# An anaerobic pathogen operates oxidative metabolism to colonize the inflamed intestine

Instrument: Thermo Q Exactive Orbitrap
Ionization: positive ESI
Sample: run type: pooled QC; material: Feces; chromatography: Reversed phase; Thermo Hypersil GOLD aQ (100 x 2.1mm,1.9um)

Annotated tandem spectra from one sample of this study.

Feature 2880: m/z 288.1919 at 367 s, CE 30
61.0108 | 4 / 70.0652 | 3 / 72.0808 | 13 [C4H10N+] / 75.0555 | 11 [C2H7N2O+] / 86.0969 | 30 [C5H12N+] / 118.0863 | 10 [C5H12NO2+] / 143.1181 | 100 [C7H15N2O+] / 171.1130 | 42 [C8H15N2O2+]
Call: C13H26N3O4+; most likely C13H25N3O4 as [M+H]+. No structure assigned. (p = 0.98).
Ranked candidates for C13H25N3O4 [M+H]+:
Gly-Ile-Val, CCC(C)C(NC(=O)CN)C(=O)NC(C(=O)O)C(C)C, p=0.23
Gly-Leu-Val, CC(C)CC(NC(=O)CN)C(=O)NC(C(=O)O)C(C)C, p=0.07
other, p=0.70

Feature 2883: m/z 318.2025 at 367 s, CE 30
60.0446 | 8 [C2H6NO+] / 72.0808 | 6 [C4H10N+] / 84.0811 | 6 [C5H10N+] / 86.0970 | 35 [C5H12N+] / 87.0555 | 5 [C3H7N2O+] / 102.0550 | 6 [C4H8NO2+] / 128.1069 | 5 [C7H14NO+] / 173.1287 | 100 [C8H17N2O2+] / 187.0714 | 6 [C7H11N2O4+] / 201.1236 | 46 [C9H17N2O3+]
Call: C14H28N3O5+; most likely C14H27N3O5 as [M+H]+. No structure assigned. Class: Carboxylic acids and derivatives. (p = 0.97).
Ranked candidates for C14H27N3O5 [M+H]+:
Ser-Ile-Val, CCC(C)C(NC(=O)C(N)CO)C(=O)NC(C(=O)O)C(C)C, p=0.35
Ser-Leu-Val, CC(C)CC(NC(=O)C(N)CO)C(=O)NC(C(=O)O)C(C)C, p=0.11
other, p=0.54

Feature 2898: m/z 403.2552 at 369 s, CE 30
70.0653 | 16 [C4H8N+] / 72.0808 | 40 [C4H10N+] / 84.0813 | 21 [C5H10N+] / 86.0969 | 100 [C5H12N+] / 187.1439 | 21 [C9H19N2O2+] / 201.1241 | 19 [C9H17N2O3+] / 203.1395 | 40 [C9H19N2O3+] / 215.1390 | 10 [C10H19N2O3+] / 227.1754 | 11 [C12H23N2O2+] / 296.1965 | 20 [C15H26N3O3+]
Call: C18H35N4O6+; most likely C18H34N4O6 as [M+H]+. No structure assigned. Class: Polypeptides. (p = 0.96)

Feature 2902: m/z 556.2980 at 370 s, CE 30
70.0652 | 33 [C4H8N+] / 72.0808 | 18 [C4H10N+] / 74.0600 | 9 [C3H8NO+] / 116.0705 | 9 [C5H10NO2+] / 209.0922 | 7 [C10H13N2O3+] / 213.1235 | 100 [C10H17N2O3+] / 227.1025 | 7 [C10H15N2O4+] / 316.1872 | 3 / 326.1708 | 10 [C15H24N3O5+] / 344.1824 | 6 [C15H26N3O6+]
Call: C25H42N5O9+; most likely C25H41N5O9 as [M+H]+. No structure assigned. Class: Polypeptides. (p = 0.99).
Ranked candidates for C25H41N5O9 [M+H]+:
CC(=O)NC(C(=O)NC(C(=O)NC(C(=O)N1CCCC1C(=O)N1CCCC1C(=O)O)C(C)C)C(C)O)C(C)O (in silico), p=0.20
other, p=0.80

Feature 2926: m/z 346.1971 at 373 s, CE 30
72.0808 | 100 [C4H10N+] / 86.0969 | 26 [C5H12N+] / 120.0808 | 9 [C8H10N+] / 132.1020 | 22 [C6H14NO2+] / 169.0975 | 14 [C8H13N2O2+] / 187.1079 | 21 [C8H15N2O3+] / 201.1231 | 13 [C9H17N2O3+] / 212.0917 | 9 [C10H14NO4+] / 215.1028 | 58 [C9H15N2O4+] / 247.1289 | 40 [C10H19N2O5+]
Call: C15H28N3O6+; most likely C15H27N3O6 as [M+H]+. No structure assigned. Class: Polypeptides. (p = 0.98).
Ranked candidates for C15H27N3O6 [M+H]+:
Val-Asp-Ile, CCC(C)C(NC(=O)C(CC(=O)O)NC(=O)C(N)C(C)C)C(=O)O, p=0.09
Val-Asp-Leu, CC(C)CC(NC(=O)C(CC(=O)O)NC(=O)C(N)C(C)C)C(=O)O, p=0.07
other, p=0.84

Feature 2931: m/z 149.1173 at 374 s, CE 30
73.0646 | 100 [C4H9O+] / 116.9261 | 36 / 116.9656 | 43
Call: Ion formula C7H17O3+; adduct and structure open. Class: Organooxygen compounds. (p = 0.99)

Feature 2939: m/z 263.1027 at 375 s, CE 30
116.0706 | 67 [C5H10NO2+] / 120.0808 | 54 [C8H10N+] / 157.0762 | 100 [C10H9N2+] / 158.0601 | 14 [C10H8NO+] / 175.0868 | 67 [C10H11N2O+] / 203.0817 | 34 [C11H11N2O2+] / 217.0973 | 16 [C12H13N2O2+] / 221.0921 | 38 [C11H13N2O3+] / 245.0923 | 28 [C13H13N2O3+] / 263.1029 | 22 [C13H15N2O4+ (precursor)]
Call: Ion formula C13H15N2O4+; adduct and structure open. (p = 0.92).
Ranked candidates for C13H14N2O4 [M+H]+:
CC(=O)N1C(C(=O)O)CC2(O)c3ccccc3NC12, p=0.16
other, p=0.84

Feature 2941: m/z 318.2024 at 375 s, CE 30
60.0446 | 6 [C2H6NO+] / 72.0808 | 20 [C4H10N+] / 86.0969 | 11 [C5H12N+] / 87.0557 | 6 [C3H7N2O+] / 114.0914 | 7 [C6H12NO+] / 132.1020 | 9 [C6H14NO2+] / 159.1129 | 100 [C7H15N2O2+] / 187.1078 | 58 [C8H15N2O3+] / 274.1918 | 4 / 276.1704 | 2
Call: C14H28N3O5+; most likely C14H27N3O5 as [M+H]+. No structure assigned. Class: Carboxylic acids and derivatives. (p = 1.00).
Ranked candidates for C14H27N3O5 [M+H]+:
Ser-Val-Leu, CC(C)CC(NC(=O)C(NC(=O)C(N)CO)C(C)C)C(=O)O, p=0.15
Ser-Val-Ile, CCC(C)C(NC(=O)C(NC(=O)C(N)CO)C(C)C)C(=O)O, p=0.12
other, p=0.73
